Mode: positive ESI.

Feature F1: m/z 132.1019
m/z 86.0965 100 <C5H12N+ loss of CH2O2> / 69.0702 10 <C5H9+ loss of CH5NO2> / 115.0757 9 <C6H11O2+ loss of NH3> / 132.1022 8 <C6H14NO2+ precursor> / 92.0037 7 / 73.0176 6 / 112.1082 6.
Interpretation: Likely formula C6H13NO2 ([M+H]+, ion C6H14NO2+). Estimated probability 0.97. RT 2.4 min. Energy setting: 53.
Possible structures for C6H13NO2 [M+H]+ (probability): Leucine, CC(C)CC(N)C(=O)O 0.18 | Norleucine, CCCCC(N)C(=O)O 0.05 | none of these 0.77

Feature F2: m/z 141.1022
m/z 100.0758 100 <C5H10NO+ loss of C2H3N> / 72.0810 18 <C4H10N+ loss of C3H3NO> / 58.0290 12 <C2H4NO+ loss of C5H9N> / 141.1022 8 <C7H13N2O+ precursor> / 55.0546 5 <C4H7+ loss of C3H6N2O> / 92.0042 4 / 69.0335 3 / 100.1118 3.
Interpretation: Composition C7H13N2O+; not identified further. Estimated probability 0.99. RT 2.3 min. Energy setting: 53.

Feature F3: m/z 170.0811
m/z 124.0760 100 <C7H10NO+ loss of CH2O2> / 92.0041 99 / 98.0599 96 <C5H8NO+ loss of C3H4O2> / 110.0602 85 <C6H8NO+ loss of C2H4O2> / 152.0708 81 <C8H10NO2+ loss of H2O> / 170.0814 66 <C8H12NO3+ precursor> / 94.0653 62 <C6H8N+ loss of C2H4O3> / 96.0808 50 <C6H10N+ loss of C2H2O3> / 73.0285 49 <C3H5O2+ loss of C5H7NO> / 123.0680 45 <C7H9NO+•> / 122.0602 34 <C7H8NO+ loss of CH4O2> / 84.0444 29 <C4H6NO+ loss of C4H6O2> / 80.0495 22 <C5H6N+ loss of C3H6O3> / 93.0574 21 <C6H7N+•> / 96.0442 19 <C5H6NO+ loss of C3H6O2> / 80.0068 14 / 139.1151 14 / 108.0436 14 <C6H6NO+ loss of C2H6O2> / 54.0641 13 / 69.0336 13 <C4H5O+ loss of C4H7NO2>.
Interpretation: Composition C8H12NO3+; not identified further. Estimated probability 0.99. RT 2.4 min. Energy setting: 53.

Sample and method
Species: Mus musculus
Instrument: Thermo Q Exactive Orbitrap
Material: duodenum intestinal content
Time: 4 h after injection
Treatment: vehicle (saline)
Run details: treatment group: Vehicle; sample source: Intestinal content; chromatography: HILIC; Merck SeQuant ZIC-HILIC (150 x 2.1 mm, 5 µm)
Project: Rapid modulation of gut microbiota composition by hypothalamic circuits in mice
